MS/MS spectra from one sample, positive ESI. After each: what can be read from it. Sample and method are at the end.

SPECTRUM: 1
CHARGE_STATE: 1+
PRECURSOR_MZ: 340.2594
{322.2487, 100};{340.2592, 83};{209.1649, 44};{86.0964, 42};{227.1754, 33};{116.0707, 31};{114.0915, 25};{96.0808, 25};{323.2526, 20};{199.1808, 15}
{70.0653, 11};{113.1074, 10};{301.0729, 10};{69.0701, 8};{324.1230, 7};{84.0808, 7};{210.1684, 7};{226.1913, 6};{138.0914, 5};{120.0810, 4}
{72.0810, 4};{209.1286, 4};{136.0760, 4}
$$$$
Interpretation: Best ion formula, uncertain: C18H34N3O3+. Confidence 0.87. Eluted at 2.4 min.
Fragment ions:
340.2592 = C18H34N3O3+ precursor
322.2487 = C18H32N3O2+ loss of H2O
227.1754 = C12H23N2O2+
226.1913 = C12H24N3O+
209.1649 = C12H21N2O+
199.1808 = C11H23N2O+
138.0914 = C8H12NO+
120.0810 = C8H10N+
116.0707 = C5H10NO2+
114.0915 = C6H12NO+
113.1074 = C6H13N2+
96.0808 = C6H10N+
86.0964 = C5H12N+
84.0808 = C5H10N+
70.0653 = C4H8N+
69.0701 = C5H9+
Structure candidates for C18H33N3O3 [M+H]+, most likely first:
O=C1CCCCCNC(=O)CCCCCNC(=O)CCCCCN1 (0.38)
something else (0.62)

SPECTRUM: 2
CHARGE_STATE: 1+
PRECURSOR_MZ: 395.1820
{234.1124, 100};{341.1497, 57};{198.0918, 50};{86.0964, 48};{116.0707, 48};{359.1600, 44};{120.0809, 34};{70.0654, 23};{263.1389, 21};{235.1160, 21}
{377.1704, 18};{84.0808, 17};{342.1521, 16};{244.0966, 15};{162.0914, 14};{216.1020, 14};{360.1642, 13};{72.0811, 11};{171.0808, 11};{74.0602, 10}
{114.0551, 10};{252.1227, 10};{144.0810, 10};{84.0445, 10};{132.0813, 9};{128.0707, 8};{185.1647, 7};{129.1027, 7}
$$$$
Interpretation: Likely formula C19H26N2O7 ([M+H]+, ion C19H27N2O7+). Class: Carboxylic acids and derivatives. Confidence 0.93. Eluted at 2.3 min.
Fragment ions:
377.1704 = C19H25N2O6+ loss of H2O
359.1600 = C19H23N2O5+ loss of 2 H2O
341.1497 = C19H21N2O4+ loss of 3 H2O
263.1389 = C14H19N2O3+
252.1227 = C13H18NO4+
244.0966 = C14H14NO3+
234.1124 = C13H16NO3+
216.1020 = C13H14NO2+
198.0918 = C13H12NO+
185.1647 = C10H21N2O+
171.0808 = C12H11O+
162.0914 = C10H12NO+
144.0810 = C10H10N+
132.0813 = C9H10N+
129.1027 = C6H13N2O+
128.0707 = C6H10NO2+
120.0809 = C8H10N+
116.0707 = C5H10NO2+
114.0551 = C5H8NO2+
86.0964 = C5H12N+
84.0808 = C5H10N+
84.0445 = C4H6NO+
74.0602 = C3H8NO+
72.0811 = C4H10N+
70.0654 = C4H8N+

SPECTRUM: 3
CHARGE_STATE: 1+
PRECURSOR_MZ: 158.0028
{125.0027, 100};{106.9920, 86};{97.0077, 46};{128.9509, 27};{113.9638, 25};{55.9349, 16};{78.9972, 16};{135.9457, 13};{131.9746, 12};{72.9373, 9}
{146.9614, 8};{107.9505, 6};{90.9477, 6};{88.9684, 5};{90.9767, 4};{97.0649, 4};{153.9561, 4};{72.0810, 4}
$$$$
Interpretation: Unknown. Eluted at 3.0 min.

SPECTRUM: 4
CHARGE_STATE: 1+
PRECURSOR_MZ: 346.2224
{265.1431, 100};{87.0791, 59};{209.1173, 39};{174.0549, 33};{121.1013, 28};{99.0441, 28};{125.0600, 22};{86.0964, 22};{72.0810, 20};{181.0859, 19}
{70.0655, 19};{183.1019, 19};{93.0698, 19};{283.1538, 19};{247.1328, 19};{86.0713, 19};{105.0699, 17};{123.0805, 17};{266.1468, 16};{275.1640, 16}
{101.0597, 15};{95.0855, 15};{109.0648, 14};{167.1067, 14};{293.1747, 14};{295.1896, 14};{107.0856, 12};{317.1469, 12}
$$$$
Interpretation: The ion is C17H32NO6+. Confidence 0.93. Eluted at 2.8 min.
Fragment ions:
293.1747 = C17H25O4+ loss of 2 H2O + NH3
283.1538 = C15H23O5+ loss of C2H9NO
275.1640 = C17H23O3+ loss of H9NO3
265.1431 = C15H21O4+ loss of C2H11NO2
247.1328 = C15H19O3+ loss of C2H13NO3
183.1019 = C10H15O3+
181.0859 = C10H13O3+
174.0549 = C10H8NO2+
167.1067 = C10H15O2+
125.0600 = C7H9O2+
123.0805 = C8H11O+
121.1013 = C9H13+
109.0648 = C7H9O+
107.0856 = C8H11+
105.0699 = C8H9+
101.0597 = C5H9O2+
99.0441 = C5H7O2+
95.0855 = C7H11+
93.0698 = C7H9+

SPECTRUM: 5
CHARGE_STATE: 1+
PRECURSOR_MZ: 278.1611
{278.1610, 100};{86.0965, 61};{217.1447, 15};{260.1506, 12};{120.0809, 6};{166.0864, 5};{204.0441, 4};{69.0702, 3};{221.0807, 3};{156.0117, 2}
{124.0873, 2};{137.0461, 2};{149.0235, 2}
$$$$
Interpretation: Formula only (level 4): C13H19N5O2, [M+H]+. Eluted at 2.5 min.
Fragment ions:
278.1610 = C13H20N5O2+ precursor
260.1506 = C13H18N5O+ loss of H2O
217.1447 = C12H17N4+ loss of CH3NO2
166.0864 = C9H12NO2+
120.0809 = C8H10N+
86.0965 = C5H12N+
69.0702 = C5H9+

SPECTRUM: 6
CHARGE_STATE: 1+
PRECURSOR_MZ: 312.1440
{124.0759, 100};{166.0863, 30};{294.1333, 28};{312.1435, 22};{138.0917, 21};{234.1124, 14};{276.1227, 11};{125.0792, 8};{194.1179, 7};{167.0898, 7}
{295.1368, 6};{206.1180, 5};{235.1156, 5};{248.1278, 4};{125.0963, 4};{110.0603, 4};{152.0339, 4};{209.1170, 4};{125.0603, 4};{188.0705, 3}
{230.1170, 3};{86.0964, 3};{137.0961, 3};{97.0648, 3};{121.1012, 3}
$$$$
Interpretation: Likely formula C15H21NO6 ([M+H]+, ion C15H22NO6+). Confidence 0.73. Eluted at 3.0 min.
Fragment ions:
312.1435 = C15H22NO6+ precursor
294.1333 = C15H20NO5+ loss of H2O
276.1227 = C15H18NO4+ loss of 2 H2O
248.1278 = C14H18NO3+ loss of CH2O2 + H2O
234.1124 = C13H16NO3+ loss of C2H6O3
206.1180 = C12H16NO2+
194.1179 = C11H16NO2+
166.0863 = C9H12NO2+
138.0917 = C8H12NO+
125.0963 = C8H13O+
124.0759 = C7H10NO+
110.0603 = C6H8NO+

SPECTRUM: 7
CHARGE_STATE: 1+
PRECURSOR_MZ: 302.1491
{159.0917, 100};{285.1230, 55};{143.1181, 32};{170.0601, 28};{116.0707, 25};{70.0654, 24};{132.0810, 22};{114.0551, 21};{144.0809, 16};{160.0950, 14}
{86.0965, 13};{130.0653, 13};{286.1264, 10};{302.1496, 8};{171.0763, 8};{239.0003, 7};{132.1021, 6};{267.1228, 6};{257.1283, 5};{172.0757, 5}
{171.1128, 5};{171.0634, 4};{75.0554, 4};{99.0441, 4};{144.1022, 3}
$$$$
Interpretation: [M+H]+ of C16H19N3O3: trp-pro, NC(Cc1c[nH]c2ccccc12)C(=O)N1CCCC1C(=O)O, or an isomer much like it. Confidence 0.90. Eluted at 2.5 min.
Fragment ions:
302.1496 = C16H20N3O3+ precursor
285.1230 = C16H17N2O3+ loss of NH3
257.1283 = C15H17N2O2+ loss of CH3NO
172.0757 = C11H10NO+
171.1128 = C8H15N2O2+
171.0763 = C7H11N2O3+
170.0601 = C11H8NO+
159.0917 = C10H11N2+
144.0809 = C10H10N+
143.1181 = C7H15N2O+
132.1021 = C6H14NO2+
132.0810 = C9H10N+
130.0653 = C9H8N+
116.0707 = C5H10NO2+
114.0551 = C5H8NO2+
86.0965 = C5H12N+
70.0654 = C4H8N+
Structure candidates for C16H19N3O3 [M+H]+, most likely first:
trp-pro, NC(Cc1c[nH]c2ccccc12)C(=O)N1CCCC1C(=O)O (0.90)
something else (0.10)

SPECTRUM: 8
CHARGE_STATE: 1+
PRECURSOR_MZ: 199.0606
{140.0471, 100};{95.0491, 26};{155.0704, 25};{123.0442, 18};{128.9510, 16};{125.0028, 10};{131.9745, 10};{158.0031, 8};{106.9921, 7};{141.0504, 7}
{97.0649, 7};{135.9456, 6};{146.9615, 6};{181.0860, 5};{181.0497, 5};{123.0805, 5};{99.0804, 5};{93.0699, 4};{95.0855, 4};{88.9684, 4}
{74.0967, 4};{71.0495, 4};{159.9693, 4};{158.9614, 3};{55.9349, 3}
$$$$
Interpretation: [M+H]+ of C9H10O5. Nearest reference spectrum Syringic acid, COc1cc(C(=O)O)cc(OC)c1O; the fit is partial, so an isomer is as likely. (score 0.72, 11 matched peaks). Eluted at 2.3 min.
Fragment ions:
181.0497 = C9H9O4+ loss of H2O
155.0704 = C8H11O3+ loss of CO2
140.0471 = C7H8O3+•
123.0442 = C7H7O2+ loss of C2H4O3
95.0491 = C6H7O+

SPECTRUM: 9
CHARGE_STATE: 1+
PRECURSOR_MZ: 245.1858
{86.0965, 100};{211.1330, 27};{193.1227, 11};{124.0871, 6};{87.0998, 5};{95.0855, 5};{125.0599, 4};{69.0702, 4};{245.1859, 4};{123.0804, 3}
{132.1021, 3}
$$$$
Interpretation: Likely formula C12H24N2O3 ([M+H]+, ion C12H25N2O3+). Class: Carboxylic acids and derivatives. Confidence 0.98. Eluted at 2.8 min.
Fragment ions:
245.1859 = C12H25N2O3+ precursor
125.0599 = C7H9O2+
95.0855 = C7H11+
86.0965 = C5H12N+
69.0702 = C5H9+
Structure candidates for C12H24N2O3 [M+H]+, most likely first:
Leucylleucine, CC(C)CC(N)C(=O)NC(CC(C)C)C(=O)O (0.08)
H-Leu-Ile-OH, CCC(C)C(NC(=O)C(N)CC(C)C)C(=O)O (0.07)
Isoleucylisoleucine, CCC(C)C(N)C(=O)NC(C(=O)O)C(C)CC (0.04)
something else (0.81)

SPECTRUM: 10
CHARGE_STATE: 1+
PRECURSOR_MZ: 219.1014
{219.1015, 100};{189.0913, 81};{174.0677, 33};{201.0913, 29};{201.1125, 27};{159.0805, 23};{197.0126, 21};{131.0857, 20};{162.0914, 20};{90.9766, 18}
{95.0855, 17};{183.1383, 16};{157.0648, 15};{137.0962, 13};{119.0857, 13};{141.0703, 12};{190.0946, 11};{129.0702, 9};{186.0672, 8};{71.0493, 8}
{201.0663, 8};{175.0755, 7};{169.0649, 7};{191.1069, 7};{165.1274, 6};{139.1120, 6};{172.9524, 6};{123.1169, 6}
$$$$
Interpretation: The ion is C13H15O3+. Confidence 1.00. Eluted at 2.9 min.
Fragment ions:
219.1015 = C13H15O3+ precursor
201.0913 = C13H13O2+ loss of H2O
191.1069 = C12H15O2+ loss of CO
189.0913 = C12H13O2+ loss of CH2O
186.0672 = C12H10O2+•
175.0755 = C11H11O2+ loss of C2H4O
174.0677 = C11H10O2+•
169.0649 = C12H9O+ loss of CH6O2
159.0805 = C11H11O+ loss of C2H4O2
157.0648 = C11H9O+ loss of C2H6O2
141.0703 = C11H9+ loss of C2H6O3
137.0962 = C9H13O+ loss of C4H2O2
131.0857 = C10H11+ loss of C3H4O3
129.0702 = C10H9+ loss of C3H6O3
119.0857 = C9H11+
95.0855 = C7H11+
71.0493 = C4H7O+

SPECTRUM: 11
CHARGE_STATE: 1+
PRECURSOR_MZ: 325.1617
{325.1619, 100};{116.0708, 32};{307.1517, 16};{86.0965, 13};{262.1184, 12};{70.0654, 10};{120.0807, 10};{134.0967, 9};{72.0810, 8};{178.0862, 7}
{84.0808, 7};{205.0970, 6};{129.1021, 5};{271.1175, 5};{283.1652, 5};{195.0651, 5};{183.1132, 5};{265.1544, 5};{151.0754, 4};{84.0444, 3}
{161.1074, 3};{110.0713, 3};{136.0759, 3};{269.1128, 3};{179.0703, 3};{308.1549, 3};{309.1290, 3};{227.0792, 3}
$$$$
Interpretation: C13H21N6O4+ fits the precursor and fragments; [M+H]+ of C13H20N6O4. Structure not assigned. Eluted at 2.3 min.
Fragment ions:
325.1619 = C13H21N6O4+ precursor
307.1517 = C13H19N6O3+ loss of H2O
265.1544 = C12H19N5O2+•
205.0970 = C11H13N2O2+
183.1132 = C9H15N2O2+
178.0862 = C10H12NO2+
161.1074 = C10H13N2+
151.0754 = C9H11O2+
136.0759 = C8H10NO+
134.0967 = C9H12N+
129.1021 = C6H13N2O+
120.0807 = C8H10N+
116.0708 = C5H10NO2+
110.0713 = C5H8N3+
86.0965 = C5H12N+
84.0808 = C5H10N+
84.0444 = C4H6NO+
72.0810 = C4H10N+
70.0654 = C4H8N+

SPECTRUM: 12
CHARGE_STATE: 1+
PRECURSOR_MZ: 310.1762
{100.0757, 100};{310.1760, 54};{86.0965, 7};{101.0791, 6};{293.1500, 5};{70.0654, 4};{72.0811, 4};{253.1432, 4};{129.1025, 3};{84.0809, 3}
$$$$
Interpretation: Best ion formula, uncertain: C15H24N3O4+. Confidence 0.66. Eluted at 2.2 min.
Fragment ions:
310.1760 = C15H24N3O4+ precursor
293.1500 = C15H21N2O4+ loss of NH3
253.1432 = C14H21O4+ loss of CH3N3
100.0757 = C5H10NO+
86.0965 = C5H12N+
72.0811 = C4H10N+
70.0654 = C4H8N+
Structure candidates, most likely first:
2-amino-4-methoxy-5-(3-morpholin-4-ylpropoxy)benzamide, COc1cc(N)c(C(N)=O)cc1OCCCN1CCOCC1 as [M+H]+ (0.10)
2-[(2-morpholin-4-ylacetyl)amino]-3-phenylpropanoic acid, O=C(CN1CCOCC1)NC(Cc1ccccc1)C(=O)O as [M+NH4]+ (0.09)
something else (0.81)

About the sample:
Organism or sample type: Homo sapiens
Acquired on: Q Exactive
Sample: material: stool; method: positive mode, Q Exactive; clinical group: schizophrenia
Data set: Schizophrenia and aging study
Accession: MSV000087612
